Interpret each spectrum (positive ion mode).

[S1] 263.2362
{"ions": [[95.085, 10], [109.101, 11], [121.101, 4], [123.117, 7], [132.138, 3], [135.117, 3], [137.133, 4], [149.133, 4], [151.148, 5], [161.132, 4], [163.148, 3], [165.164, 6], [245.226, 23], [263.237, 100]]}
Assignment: Composition C18H31O+; not identified further. May be an in-source fragment. Elutes at 1294 s.
Peak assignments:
  263.237 = precursor
  245.226 = C18H29+ loss of H2O
  165.164 = C12H21+ loss of C6H10O
  163.148 = C12H19+
  161.132 = C12H17+
  151.148 = C11H19+
  149.133 = C11H17+
  137.133 = C10H17+
  135.117 = C10H15+
  123.117 = C9H15+
  121.101 = C9H13+
  109.101 = C8H13+
  95.085 = C7H11+

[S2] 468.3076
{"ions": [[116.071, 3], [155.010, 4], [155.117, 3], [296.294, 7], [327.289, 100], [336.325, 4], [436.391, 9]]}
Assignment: Level 3: LPE 17:0 | C22H46NO7P | [M+H]+. Elutes at 1316 s.
Peak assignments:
  327.289 = C20H39O3+
  296.294 = C19H38NO+
  155.010 = C3H8O5P+

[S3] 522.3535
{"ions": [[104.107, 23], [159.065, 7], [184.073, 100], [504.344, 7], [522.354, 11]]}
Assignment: lysophosphatidylcholine; LPC 18:1; C26H52NO7P; [M+H]+. The chain is known only by its carbons and double bonds. Elutes at 1320 s.
Peak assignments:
  522.354 = precursor
  504.344 = C26H51NO6P+ loss of H2O
  184.073 = C5H15NO4P+
  159.065 = C7H11O4+
  104.107 = C5H14NO+

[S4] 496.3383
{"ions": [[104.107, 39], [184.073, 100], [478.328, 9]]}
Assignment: [M+H]+ of LPC 16:0, C24H50NO7P (rule-based lipid annotation). Elutes at 1331 s.
Peak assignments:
  478.328 = C24H49NO6P+ loss of H2O
  184.073 = C5H15NO4P+
  104.107 = C5H14NO+

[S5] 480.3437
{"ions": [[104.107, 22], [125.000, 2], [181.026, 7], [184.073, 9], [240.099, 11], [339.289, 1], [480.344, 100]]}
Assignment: Ion C24H51NO6P+, likely [M+H]+ of C24H50NO6P; structure open. Elutes at 1352 s.
Peak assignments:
  480.344 = precursor
  339.289 = C21H39O3+
  240.099 = C8H19NO5P+
  184.073 = C5H15NO4P+
  181.026 = C5H10O5P+
  125.000 = C2H6O4P+
  104.107 = C5H14NO+

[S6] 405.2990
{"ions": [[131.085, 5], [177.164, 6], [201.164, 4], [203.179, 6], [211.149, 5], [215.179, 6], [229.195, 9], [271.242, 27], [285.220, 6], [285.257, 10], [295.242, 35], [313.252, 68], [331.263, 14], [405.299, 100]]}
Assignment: Composition C25H41O4+; not identified further. Elutes at 1420 s.
Peak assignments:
  405.299 = precursor
  331.263 = C22H35O2+ loss of C3H6O2
  313.252 = C22H33O+ loss of C3H8O3
  295.242 = C22H31+
  285.257 = C21H33+
  285.220 = C20H29O+
  271.242 = C20H31+
  229.195 = C17H25+
  215.179 = C16H23+
  211.149 = C16H19+
  203.179 = C15H23+
  201.164 = C15H21+
  177.164 = C13H21+
  131.085 = C10H11+

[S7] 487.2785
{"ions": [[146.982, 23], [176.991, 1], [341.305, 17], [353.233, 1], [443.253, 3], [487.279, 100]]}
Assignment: Ion C23H45NaO7P+, likely [M+Na]+ of C23H45O7P; structure open. Elutes at 1440 s.
Peak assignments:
  487.279 = precursor
  341.305 = C21H41O3+
  146.982 = C2H5NaO4P+
Structure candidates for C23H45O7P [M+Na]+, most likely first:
  CCCCCCCCCCCCCCCCCC(=O)OCC(O)COP1(=O)OCCO1 (in silico) 0.19
  other 0.81

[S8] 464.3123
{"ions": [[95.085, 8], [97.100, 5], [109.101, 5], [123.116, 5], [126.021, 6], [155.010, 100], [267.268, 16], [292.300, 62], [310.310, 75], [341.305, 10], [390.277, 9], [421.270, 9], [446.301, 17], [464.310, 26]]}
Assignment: Level 3: C23H46NO6P | [M+H]+ | LPE O-18:2 or isomer. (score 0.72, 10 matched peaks). Elutes at 1443 s.
Peak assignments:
  464.310 = precursor
  446.301 = C23H45NO5P+ loss of H2O
  390.277 = C20H41NO4P+ loss of C3H6O2
  310.310 = C20H40NO+
  292.300 = C20H38N+
  155.010 = C3H8O5P+
  123.116 = C9H15+
  109.101 = C8H13+
  97.100 = C7H13+
  95.085 = C7H11+

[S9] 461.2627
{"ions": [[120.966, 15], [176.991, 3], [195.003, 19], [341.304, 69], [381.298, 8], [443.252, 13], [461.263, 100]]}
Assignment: C21H43O7P, seen as [M+Na]+: LPA 18:0. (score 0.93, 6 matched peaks). Elutes at 1463 s.
Peak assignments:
  461.263 = precursor
  443.252 = C21H41NaO6P+ loss of H2O
  381.298 = C21H42NaO4+ loss of HPO3
  195.003 = C3H9NaO6P+

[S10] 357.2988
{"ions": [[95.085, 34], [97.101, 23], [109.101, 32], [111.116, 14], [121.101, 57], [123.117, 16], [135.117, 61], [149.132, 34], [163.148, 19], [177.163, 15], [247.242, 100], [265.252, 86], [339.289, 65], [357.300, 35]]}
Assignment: MG 18:1, C21H40O4, [M+H]+ (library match). Elutes at 1477 s.
Peak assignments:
  357.300 = precursor
  339.289 = C21H39O3+ loss of H2O
  265.252 = C18H33O+ loss of C3H8O3
  247.242 = C18H31+
  177.163 = C13H21+
  163.148 = C12H19+
  149.132 = C11H17+
  135.117 = C10H15+
  123.117 = C9H15+
  121.101 = C9H13+
  111.116 = C8H15+
  109.101 = C8H13+
  97.101 = C7H13+
  95.085 = C7H11+

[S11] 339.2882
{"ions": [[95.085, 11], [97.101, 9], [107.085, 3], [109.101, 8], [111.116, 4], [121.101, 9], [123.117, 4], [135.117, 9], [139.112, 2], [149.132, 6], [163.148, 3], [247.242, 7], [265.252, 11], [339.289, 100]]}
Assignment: Composition C21H39O3+; not identified further. Elutes at 1479 s.
Peak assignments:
  339.289 = precursor
  265.252 = C18H33O+ loss of C3H6O2
  247.242 = C18H31+ loss of C3H8O3
  163.148 = C12H19+
  149.132 = C11H17+
  139.112 = C9H15O+
  135.117 = C10H15+
  123.117 = C9H15+
  121.101 = C9H13+
  111.116 = C8H15+
  109.101 = C8H13+
  107.085 = C8H11+
  97.101 = C7H13+
  95.085 = C7H11+

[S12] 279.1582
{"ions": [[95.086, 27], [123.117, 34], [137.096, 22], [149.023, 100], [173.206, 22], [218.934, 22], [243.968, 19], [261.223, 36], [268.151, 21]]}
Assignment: Ion C16H23O4+, likely [M+H]+ of C16H22O4; structure open. Elutes at 1521 s.
Peak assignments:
  149.023 = C8H5O3+
  137.096 = C9H13O+
  123.117 = C9H15+
  95.086 = C7H11+
Structure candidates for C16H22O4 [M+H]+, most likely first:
  Dibutyl phthalate, CCCCOC(=O)c1ccccc1C(=O)OCCCC 0.22
  other 0.78

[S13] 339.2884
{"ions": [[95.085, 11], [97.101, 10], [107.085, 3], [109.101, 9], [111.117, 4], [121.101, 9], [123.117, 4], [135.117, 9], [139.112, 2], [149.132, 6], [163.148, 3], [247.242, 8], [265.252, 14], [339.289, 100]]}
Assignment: Composition C21H39O3+; not identified further. Elutes at 1538 s.
Peak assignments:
  339.289 = precursor
  265.252 = C18H33O+ loss of C3H6O2
  247.242 = C18H31+ loss of C3H8O3
  163.148 = C12H19+
  149.132 = C11H17+
  139.112 = C9H15O+
  135.117 = C10H15+
  123.117 = C9H15+
  121.101 = C9H13+
  111.117 = C8H15+
  109.101 = C8H13+
  107.085 = C8H11+
  97.101 = C7H13+
  95.085 = C7H11+

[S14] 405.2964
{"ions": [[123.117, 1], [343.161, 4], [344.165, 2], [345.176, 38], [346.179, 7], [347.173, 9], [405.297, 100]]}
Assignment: No confident match or formula. Elutes at 1567 s.

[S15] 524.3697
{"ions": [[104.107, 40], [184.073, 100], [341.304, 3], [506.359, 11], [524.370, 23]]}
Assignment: Lipid: LPC 18:0 (C26H54NO7P, [M+H]+). Branching and the place of the chain on the backbone are not determined. Elutes at 1575 s.
Peak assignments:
  524.370 = precursor
  506.359 = C26H53NO6P+ loss of H2O
  184.073 = C5H15NO4P+
  104.107 = C5H14NO+

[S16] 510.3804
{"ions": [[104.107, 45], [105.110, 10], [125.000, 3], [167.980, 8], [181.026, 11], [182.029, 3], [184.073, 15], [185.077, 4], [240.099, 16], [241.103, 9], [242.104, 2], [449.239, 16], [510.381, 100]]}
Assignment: Not annotated. Elutes at 1587 s.

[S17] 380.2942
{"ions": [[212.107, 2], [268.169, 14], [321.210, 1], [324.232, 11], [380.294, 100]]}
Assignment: Ion C26H38NO+, likely [M+H]+ of C26H37NO; structure open. Elutes at 1620 s.
Peak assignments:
  380.294 = precursor
  324.232 = C22H30NO+ loss of C4H8
  268.169 = C18H22NO+
  212.107 = C14H14NO+
Structure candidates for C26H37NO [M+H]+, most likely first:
  2-phenyl-N-(2,4,6-tritert-butylphenyl)acetamide, CC(C)(C)c1cc(C(C)(C)C)c(NC(=O)Cc2ccccc2)c(C(C)(C)C)c1 0.22
  Cc1ccc(C(=O)Nc2c(C(C)(C)C)cc(C(C)(C)C)cc2C(C)(C)C)cc1 (in silico) 0.04
  other 0.74

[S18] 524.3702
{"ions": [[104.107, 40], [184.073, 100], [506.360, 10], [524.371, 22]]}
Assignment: Level 3: LPC 18:0 | C26H54NO7P | [M+H]+. Elutes at 1637 s.
Peak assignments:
  524.371 = precursor
  506.360 = C26H53NO6P+ loss of H2O
  184.073 = C5H15NO4P+
  104.107 = C5H14NO+

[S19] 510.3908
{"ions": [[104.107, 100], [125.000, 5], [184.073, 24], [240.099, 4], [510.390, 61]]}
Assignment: LPC O-18:0, C26H56NO6P, [M+H]+ (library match). Branching and the place of the chain on the backbone are not determined. Elutes at 1644 s.
Peak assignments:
  510.390 = precursor
  240.099 = C8H19NO5P+
  184.073 = C5H15NO4P+
  125.000 = C2H6O4P+
  104.107 = C5H14NO+

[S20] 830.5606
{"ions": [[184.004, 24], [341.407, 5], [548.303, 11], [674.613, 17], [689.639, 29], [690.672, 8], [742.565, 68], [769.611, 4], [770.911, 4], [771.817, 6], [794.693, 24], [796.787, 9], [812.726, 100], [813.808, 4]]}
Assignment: No annotation. Elutes at 1692 s.

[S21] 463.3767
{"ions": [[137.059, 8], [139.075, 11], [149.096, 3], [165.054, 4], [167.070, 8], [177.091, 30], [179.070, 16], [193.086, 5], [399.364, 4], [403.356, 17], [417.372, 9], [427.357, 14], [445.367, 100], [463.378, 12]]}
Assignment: Ion C29H51O4+, likely [M+H]+ of C29H50O4; structure open. Elutes at 1694 s.
Peak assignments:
  463.378 = precursor
  445.367 = C29H49O3+ loss of H2O
  427.357 = C29H47O2+ loss of 2 H2O
  417.372 = C28H49O2+ loss of CH2O2
  403.356 = C27H47O2+ loss of C2H4O2
  193.086 = C11H13O3+
  179.070 = C10H11O3+
  177.091 = C11H13O2+
  167.070 = C9H11O3+
  139.075 = C8H11O2+
  137.059 = C8H9O2+
Structure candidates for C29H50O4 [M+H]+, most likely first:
  CC1=C(C)C(=O)C2(CCC(C)(O)CCCC(C)CCCC(C)CCCC(C)C)OC2(C)C1=O 0.12
  Alpha-Tocospiro A, CC(=O)C1(O)C(C)=C(C)C(=O)C12CCC(C)(CCCC(C)CCCC(C)CCCC(C)C)O2 0.11
  CC1=C(CCC(C)(O)CCCC(C)CCCC(C)CCCC(C)C)C(=O)C2(C)OC2(C)C1=O 0.11
  CC(=O)C12OC(C)(CCCC(C)CCCC(C)CCCC(C)C)CCC1(O)C(=O)C(C)=C2C 0.05
  CC1=C2CCC(C)(CCCC(C)CCCC(C)CCCC(C)C)OC23OC3(C)C(C)(O)C1=O 0.03
  other 0.58

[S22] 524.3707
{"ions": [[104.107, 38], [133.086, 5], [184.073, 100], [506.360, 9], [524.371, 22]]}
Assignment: lysophosphatidylcholine; LPC 18:0; C26H54NO7P; [M+H]+. Elutes at 1698 s.
Peak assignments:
  524.371 = precursor
  506.360 = C26H53NO6P+ loss of H2O
  184.073 = C5H15NO4P+
  104.107 = C5H14NO+

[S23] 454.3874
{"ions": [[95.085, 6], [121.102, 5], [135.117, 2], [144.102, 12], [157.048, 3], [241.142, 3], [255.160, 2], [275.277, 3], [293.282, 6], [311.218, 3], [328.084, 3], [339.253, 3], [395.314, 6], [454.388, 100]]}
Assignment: Composition C27H52NO4+; not identified further. Elutes at 1701 s.
Peak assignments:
  454.388 = precursor
  395.314 = C24H43O4+ loss of C3H9N
  339.253 = C20H35O4+
  293.282 = C20H37O+
  241.142 = C13H21O4+
  157.048 = C7H9O4+
  144.102 = C7H14NO2+
  135.117 = C10H15+
  121.102 = C9H13+
  95.085 = C7H11+

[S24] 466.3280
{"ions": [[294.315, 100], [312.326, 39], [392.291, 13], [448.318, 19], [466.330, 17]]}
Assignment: Ion C23H49NO6P+, likely [M+H]+ of C23H48NO6P; structure open. Elutes at 1703 s.
Peak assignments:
  466.330 = precursor
  448.318 = C23H47NO5P+ loss of H2O
  392.291 = C20H43NO4P+ loss of C3H6O2
  312.326 = C20H42NO+
  294.315 = C20H40N+

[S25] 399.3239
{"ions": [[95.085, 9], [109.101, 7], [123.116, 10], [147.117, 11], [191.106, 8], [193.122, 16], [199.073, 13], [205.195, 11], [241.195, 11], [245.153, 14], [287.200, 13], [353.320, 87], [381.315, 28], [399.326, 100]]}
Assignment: Best ion formula, uncertain: C27H43O2+. Elutes at 1747 s.
Peak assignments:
  399.326 = precursor
  381.315 = C27H41O+ loss of H2O
  353.320 = C26H41+ loss of CH2O2
  287.200 = C19H27O2+
  245.153 = C16H21O2+
  241.195 = C18H25+
  205.195 = C15H25+
  193.122 = C12H17O2+
  191.106 = C12H15O2+
  147.117 = C11H15+
  123.116 = C9H15+
  109.101 = C8H13+
  95.085 = C7H11+

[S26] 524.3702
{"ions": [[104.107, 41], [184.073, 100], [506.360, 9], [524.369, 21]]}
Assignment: lysophosphatidylcholine; LPC 18:0; C26H54NO7P; [M+H]+. Elutes at 1761 s.
Peak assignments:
  524.369 = precursor
  506.360 = C26H53NO6P+ loss of H2O
  184.073 = C5H15NO4P+
  104.107 = C5H14NO+

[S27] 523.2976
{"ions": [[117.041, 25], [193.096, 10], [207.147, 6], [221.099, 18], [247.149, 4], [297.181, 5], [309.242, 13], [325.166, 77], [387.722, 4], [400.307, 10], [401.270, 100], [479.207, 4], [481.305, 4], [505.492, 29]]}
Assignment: No confident match or formula. Elutes at 1792 s.

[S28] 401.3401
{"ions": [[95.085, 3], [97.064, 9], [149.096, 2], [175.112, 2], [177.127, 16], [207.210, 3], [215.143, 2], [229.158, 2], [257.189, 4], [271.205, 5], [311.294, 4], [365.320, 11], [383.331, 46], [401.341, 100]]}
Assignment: Formula C27H44O2, ion [M+H]+. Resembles 7-alpha-hydroxy-4-cholesten-3-one (CC(C)CCCC(C)C1CCC2C3C(O)CC4=CC(=O)CCC4(C)C3CCC12C) but not peak for peak; possibly an isomer. The spectrum does not separate it from 7alpha-Hydroxy-4-cholesten-3-one (CC(C)CCCC(C)C1CCC2C3C(O)C=C4CC(=O)CCC4(C)C3CCC12C). Elutes at 1842 s.
Peak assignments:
  401.341 = precursor
  383.331 = C27H43O+ loss of H2O
  365.320 = C27H41+ loss of 2 H2O
  271.205 = C19H27O+
  257.189 = C18H25O+
  229.158 = C16H21O+
  207.210 = C15H27+
  177.127 = C12H17O+
  175.112 = C12H15O+
  149.096 = C10H13O+
  97.064 = C6H9O+
  95.085 = C7H11+

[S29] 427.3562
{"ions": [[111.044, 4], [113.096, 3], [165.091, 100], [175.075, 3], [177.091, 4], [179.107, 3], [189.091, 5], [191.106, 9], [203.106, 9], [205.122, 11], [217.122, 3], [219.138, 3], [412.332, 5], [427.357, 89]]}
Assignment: Composition C29H47O2+; not identified further. Elutes at 1844 s.
Peak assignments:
  427.357 = precursor
  205.122 = C13H17O2+
  203.106 = C13H15O2+
  191.106 = C12H15O2+
  189.091 = C12H13O2+
  165.091 = C10H13O2+
Structure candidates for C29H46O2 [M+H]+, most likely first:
  CC(C)=CCCC(C)=CCCC(C)CCCC1(C)CCc2c(C)c(O)c(C)c(C)c2O1 0.46
  CC(C)=CCCC(C)=CCCC(C)=CCCC(C)CCc1c(C)c(O)c(C)c(C)c1O 0.06
  other 0.48

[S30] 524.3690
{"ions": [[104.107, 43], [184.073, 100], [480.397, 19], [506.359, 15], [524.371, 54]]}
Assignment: [M+H]+ of LPC 18:0, C26H54NO7P (rule-based lipid annotation). Elutes at 1919 s.
Peak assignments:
  524.371 = precursor
  506.359 = C26H53NO6P+ loss of H2O
  184.073 = C5H15NO4P+
  104.107 = C5H14NO+

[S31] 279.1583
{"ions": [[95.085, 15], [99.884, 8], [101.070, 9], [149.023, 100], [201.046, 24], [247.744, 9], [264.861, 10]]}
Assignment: Ion C16H23O4+, likely [M+H]+ of C16H22O4; structure open. Elutes at 1940 s.
Peak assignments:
  149.023 = C8H5O3+
  95.085 = C7H11+
Structure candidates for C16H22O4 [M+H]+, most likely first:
  Dibutyl phthalate, CCCCOC(=O)c1ccccc1C(=O)OCCCC 0.30
  Octyl hydrogen phthalate, CCCCCCCCOC(=O)c1ccccc1C(=O)O 0.05
  Diisobutyl phthalate, CC(C)COC(=O)c1ccccc1C(=O)OCC(C)C 0.04
  2-Methyl butyl propyl phthalate, CCCOC(=O)c1ccccc1C(=O)OCC(C)CC 0.03
  other 0.58

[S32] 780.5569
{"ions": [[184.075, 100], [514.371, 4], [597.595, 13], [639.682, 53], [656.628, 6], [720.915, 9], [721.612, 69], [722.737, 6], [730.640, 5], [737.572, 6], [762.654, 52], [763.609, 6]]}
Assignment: Not annotated. Elutes at 1946 s.

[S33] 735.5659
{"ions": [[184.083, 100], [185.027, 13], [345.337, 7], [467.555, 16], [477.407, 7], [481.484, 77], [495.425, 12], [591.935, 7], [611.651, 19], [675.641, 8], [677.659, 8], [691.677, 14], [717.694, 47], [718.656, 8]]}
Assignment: Unknown. Elutes at 1973 s.

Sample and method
Organism: Papio anubis
Mass spectrometer: LTQ Orbitrap Velos (Thermo Scientific)
Study design: Study of how moderate maternal nutrient restriction causing intrauterine growth restriction affects fetal baboon cardiac tissue. Lipidomics of fetal heart tissue was done, with fetuses from control-fed or 70% diet-restricted mothers.
Sample: material: fetal cardiac tissue
Data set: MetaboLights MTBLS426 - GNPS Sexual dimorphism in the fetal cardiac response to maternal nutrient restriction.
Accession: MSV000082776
